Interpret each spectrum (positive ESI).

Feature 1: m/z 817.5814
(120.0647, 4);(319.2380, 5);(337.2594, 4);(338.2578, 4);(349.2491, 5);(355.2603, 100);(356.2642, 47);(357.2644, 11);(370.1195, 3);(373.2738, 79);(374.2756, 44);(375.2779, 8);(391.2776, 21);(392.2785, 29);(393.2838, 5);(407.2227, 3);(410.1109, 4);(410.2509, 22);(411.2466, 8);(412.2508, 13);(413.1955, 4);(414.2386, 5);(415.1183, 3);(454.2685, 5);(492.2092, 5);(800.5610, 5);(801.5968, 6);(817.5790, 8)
Ion formula C48H81O10+; adduct and structure open. Likely class: Steroids and steroid derivatives. Confidence 1.00. Retention 13.6 min.
Chance of each structure for C24H40O5 [2M+H]+: cholic acid, CC(CCC(=O)O)C1CCC2C3C(O)CC4CC(O)CCC4(C)C3CC(O)C12C (0.30); other (0.70)
Fragment ions: 817.5790: precursor; 413.1955: C24H29O6+; 411.2466: C26H35O4+; 373.2738: C24H37O3+; 355.2603: C24H35O2+; 349.2491: C25H33O+; 337.2594: C17H37O6+; 319.2380: C24H31+

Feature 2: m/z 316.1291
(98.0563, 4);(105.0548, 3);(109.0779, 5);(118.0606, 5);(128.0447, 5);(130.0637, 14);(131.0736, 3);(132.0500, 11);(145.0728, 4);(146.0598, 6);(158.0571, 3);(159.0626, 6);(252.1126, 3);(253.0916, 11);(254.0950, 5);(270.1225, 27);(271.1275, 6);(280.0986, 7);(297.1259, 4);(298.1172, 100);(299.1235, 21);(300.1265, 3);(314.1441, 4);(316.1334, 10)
Likely formula C16H17N3O4 ([M+H]+, ion C16H18N3O4+). Confidence 0.92. Retention 6.6 min.
Chance of each structure for C16H17N3O4 [M+H]+: Asperochramide D, O=C1NC(CC2(O)C(=O)Nc3ccccc32)C(=O)N2CCCC12 (0.19); O=C1C2CCCN2C(=O)C2(O)CC3(O)c4ccccc4NC3N12 (in silico) (0.03); O=C1C2C(O)C3(O)c4ccccc4NC3N2C(=O)C2CCCN12 (in silico) (0.03); other (0.75)
Fragment ions: 298.1172: C16H16N3O3+ (loss of H2O); 270.1225: C15H16N3O2+ (loss of CH2O2); 146.0598: C9H8NO+ (loss of C7H10N2O3); 130.0637: C9H8N+ (loss of C7H10N2O4); 128.0447: C4H6N3O2+ (loss of C12H12O2); 118.0606: C3H8N3O2+ (loss of C13H10O2)

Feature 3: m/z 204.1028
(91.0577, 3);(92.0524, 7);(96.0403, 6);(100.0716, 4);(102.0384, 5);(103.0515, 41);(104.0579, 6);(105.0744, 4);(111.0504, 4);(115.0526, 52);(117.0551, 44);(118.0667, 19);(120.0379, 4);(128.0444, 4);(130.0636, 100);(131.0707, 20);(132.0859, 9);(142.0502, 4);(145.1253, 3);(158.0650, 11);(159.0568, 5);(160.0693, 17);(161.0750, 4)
Likely formula C12H13NO2 ([M+H]+, ion C12H14NO2+). Confidence 0.94. Retention 3.3 min.
Fragment ions: 130.0636: C9H8N+ (loss of C3H6O2); 115.0526: C9H7+ (loss of C3H7NO2)

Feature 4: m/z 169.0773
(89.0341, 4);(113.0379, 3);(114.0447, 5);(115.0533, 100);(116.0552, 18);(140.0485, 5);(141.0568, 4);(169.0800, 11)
Likely formula C11H8N2 ([M+H]+, ion C11H9N2+). Likely class: Indoles and derivatives. Confidence 0.90. Retention 6.3 min.
Chance of each structure for C11H8N2 [M+H]+: Norharman, c1ccc2c(c1)[nH]c1cnccc12 (0.06); Carboline, c1ccc2c(c1)[nH]c1ncccc12 (0.05); other (0.89)
Fragment ions: 140.0485: C10H6N+ (loss of CH3N); 115.0533: C9H7+ (loss of C2H2N2)

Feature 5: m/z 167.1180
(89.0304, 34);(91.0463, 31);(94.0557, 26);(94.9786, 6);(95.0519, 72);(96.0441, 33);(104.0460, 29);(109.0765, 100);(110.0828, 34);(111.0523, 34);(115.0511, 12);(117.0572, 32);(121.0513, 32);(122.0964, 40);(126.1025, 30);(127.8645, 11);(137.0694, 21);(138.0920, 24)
Ion formula C9H15N2O+; adduct and structure open. Confidence 0.94. Retention 10.8 min.
Fragment ions: 138.0920: C8H12NO+ (loss of CH3N); 137.0694: C7H9N2O+ (loss of C2H6); 122.0964: C8H12N+ (loss of CH3NO); 109.0765: C6H9N2+ (loss of C3H6O); 96.0441: C5H6NO+ (loss of C4H9N)

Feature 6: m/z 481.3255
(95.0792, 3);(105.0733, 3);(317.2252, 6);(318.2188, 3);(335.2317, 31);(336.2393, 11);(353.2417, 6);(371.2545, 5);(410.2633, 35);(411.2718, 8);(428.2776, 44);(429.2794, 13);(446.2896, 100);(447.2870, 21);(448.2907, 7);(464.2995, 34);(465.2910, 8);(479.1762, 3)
Likely formula C26H41NO6 ([M+NH4]+, ion C26H45N2O6+). Likely class: Steroids and steroid derivatives. Confidence 0.96. Retention 13.1 min.
Chance of each structure for C26H41NO6 [M+NH4]+: 7-oxo-glycodeoxycholate, CC(CCC(=O)NCC(=O)O)C1CCC2C3C(=O)CC4CC(O)CCC4(C)C3CC(O)C12C (0.19); other (0.81)
Fragment ions: 465.2910: C25H41N2O6+ (loss of CH4); 464.2995: C26H42NO6+ (loss of NH3); 447.2870: C25H39N2O5+ (loss of CH6O); 446.2896: C26H40NO5+ (loss of H2O + NH3); 428.2776: C26H38NO4+ (loss of 2 H2O + NH3); 411.2718: C23H39O6+ (loss of C3H6N2); 317.2252: C24H29+ (loss of C2H16N2O6)

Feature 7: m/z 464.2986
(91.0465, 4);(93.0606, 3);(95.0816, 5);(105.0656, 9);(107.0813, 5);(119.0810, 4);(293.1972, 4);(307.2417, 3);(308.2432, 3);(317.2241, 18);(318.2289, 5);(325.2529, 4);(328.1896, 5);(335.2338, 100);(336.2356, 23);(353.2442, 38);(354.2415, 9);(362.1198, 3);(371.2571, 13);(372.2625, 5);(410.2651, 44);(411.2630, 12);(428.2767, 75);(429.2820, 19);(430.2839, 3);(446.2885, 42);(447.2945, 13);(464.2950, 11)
Likely formula C26H41NO6 ([M+H]+, ion C26H42NO6+). Likely class: Steroids and steroid derivatives. Confidence 0.92. Retention 13.1 min.
Chance of each structure for C26H41NO6 [M+H]+: 7-oxo-glycodeoxycholate, CC(CCC(=O)NCC(=O)O)C1CCC2C3C(=O)CC4CC(O)CCC4(C)C3CC(O)C12C (0.18); other (0.82)
Fragment ions: 464.2950: precursor; 446.2885: C26H40NO5+ (loss of H2O); 428.2767: C26H38NO4+ (loss of 2 H2O); 410.2651: C26H36NO3+ (loss of 3 H2O); 371.2571: C24H35O3+ (loss of C2H7NO3); 354.2415: C23H32NO2+ (loss of C3H10O4); 353.2442: C24H33O2+ (loss of C2H9NO4); 335.2338: C24H31O+ (loss of C2H11NO5); 325.2529: C23H33O+ (loss of C3H9NO5); 317.2241: C24H29+ (loss of C2H13NO6)

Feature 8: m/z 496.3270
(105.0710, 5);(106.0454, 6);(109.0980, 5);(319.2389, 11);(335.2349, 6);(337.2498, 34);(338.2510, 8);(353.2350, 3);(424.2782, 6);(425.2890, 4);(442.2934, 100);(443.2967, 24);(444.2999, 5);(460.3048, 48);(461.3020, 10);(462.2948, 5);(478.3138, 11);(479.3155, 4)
Likely formula C27H45NO7 ([M+H]+, ion C27H46NO7+). Likely class: Steroids and steroid derivatives. Confidence 0.97. Retention 13.6 min.
Fragment ions: 478.3138: C27H44NO6+ (loss of H2O); 460.3048: C27H42NO5+ (loss of 2 H2O); 442.2934: C27H40NO4+ (loss of 3 H2O); 337.2498: C24H33O+ (loss of C3H13NO6); 335.2349: C24H31O+ (loss of C3H15NO6); 319.2389: C24H31+ (loss of C3H15NO7); 105.0710: C8H9+

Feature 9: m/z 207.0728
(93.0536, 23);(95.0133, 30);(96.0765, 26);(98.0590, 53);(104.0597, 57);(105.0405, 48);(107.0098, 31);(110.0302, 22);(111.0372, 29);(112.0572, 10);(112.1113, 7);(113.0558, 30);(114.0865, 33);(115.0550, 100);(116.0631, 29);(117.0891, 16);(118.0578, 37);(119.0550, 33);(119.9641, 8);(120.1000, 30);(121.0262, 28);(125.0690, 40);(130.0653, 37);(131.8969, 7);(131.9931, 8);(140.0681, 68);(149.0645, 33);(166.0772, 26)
C8H10F3N2O+ fits the precursor and fragments; [M+H]+ of C8H9F3N2O. Structure not assigned. Retention 8.2 min.
Fragment ions: 140.0681: C5H9F3N+ (loss of C3HNO); 130.0653: C6H9FNO+ (loss of C2HF2N); 125.0690: C6H9N2O+ (loss of C2HF3); 121.0262: C5H4F3+ (loss of C3H6N2O); 115.0550: C6H8FO+ (loss of C2H2F2N2); 113.0558: C4H8F3+ (loss of C4H2N2O); 112.0572: C3H8F2NO+ (loss of C5H2FN); 111.0372: C2H5F2N2O+ (loss of C6H5F); 107.0098: C4H2F3+ (loss of C4H8N2O); 98.0590: C5H8NO+ (loss of C3H2F3N)

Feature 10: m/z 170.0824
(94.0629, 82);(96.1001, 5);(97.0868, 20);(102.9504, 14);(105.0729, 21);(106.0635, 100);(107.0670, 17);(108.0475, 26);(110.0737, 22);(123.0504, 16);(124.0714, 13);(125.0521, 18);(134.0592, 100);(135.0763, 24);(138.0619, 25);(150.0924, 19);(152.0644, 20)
Likely formula C8H11NO3 ([M+H]+, ion C8H12NO3+). Confidence 0.91. Retention 2.1 min.
Chance of each structure for C8H11NO3 [M+H]+: pyridoxine, Cc1ncc(CO)c(CO)c1O (0.43); 1-(2-hydroxyethyl)-2H-pyridine-5-carboxylic acid, O=C(O)C1=CN(CCO)CC=C1 (0.09); MR93B, CC(O)C(=Cc1cocn1)CO (0.08); other (0.40)
Fragment ions: 134.0592: C8H8NO+ (loss of 2 H2O); 106.0635: C7H8N+ (loss of CH2O2 + H2O); 94.0629: C6H8N+ (loss of C2H4O3)

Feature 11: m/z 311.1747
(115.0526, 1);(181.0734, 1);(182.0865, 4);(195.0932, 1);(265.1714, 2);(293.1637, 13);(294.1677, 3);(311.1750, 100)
Likely formula C19H22N2O2 ([M+H]+, ion C19H23N2O2+). Confidence 0.96. Retention 10.4 min.
Chance of each structure for C19H22N2O2 [M+H]+: O=C(O)CCCCCCCc1nccc2c1[nH]c1ccccc12 (in silico) (0.17); 9-cyclopenta[f]indazol-3-ylnonanoic acid, O=C(O)CCCCCCCCC1=NN=c2cc3c(cc21)=CC=C3 (0.12); other (0.71)
Fragment ions: 311.1750: precursor; 293.1637: C19H21N2O+ (loss of H2O); 265.1714: C18H21N2+ (loss of CH2O2); 181.0734: C12H9N2+ (loss of C7H14O2); 115.0526: C9H7+ (loss of C10H16N2O2)

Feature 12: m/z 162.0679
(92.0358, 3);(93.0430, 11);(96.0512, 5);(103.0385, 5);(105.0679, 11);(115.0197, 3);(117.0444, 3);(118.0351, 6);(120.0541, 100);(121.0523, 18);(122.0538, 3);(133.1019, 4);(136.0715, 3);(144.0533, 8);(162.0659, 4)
Likely formula C8H7N3O ([M+H]+, ion C8H8N3O+). Confidence 0.94. Retention 4.4 min.
Chance of each structure for C8H7N3O [M+H]+: 4-Acetylimidazo[4,5-c]pyridine, CC(=O)c1nccc2nc[nH]c12 (0.13); 1-(7H-pyrrolo[2,3-d]pyrimidin-2-yl)ethanone, CC(=O)c1ncc2cc[nH]c2n1 (0.06); other (0.81)
Fragment ions: 162.0659: precursor; 144.0533: C8H6N3+ (loss of H2O); 120.0541: C6H6N3+ (loss of C2H2O); 93.0430: C5H5N2+ (loss of C3H3NO)

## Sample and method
Species: Bacteria (unidentified marine isolate)
Mass spectrometer: micrOTOF-Q II
Method: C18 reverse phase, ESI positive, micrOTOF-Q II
Medium: A1 liquid medium
Extract: ethyl acetate
Insecticidal activity class: C
Material: bacterial culture extract
Data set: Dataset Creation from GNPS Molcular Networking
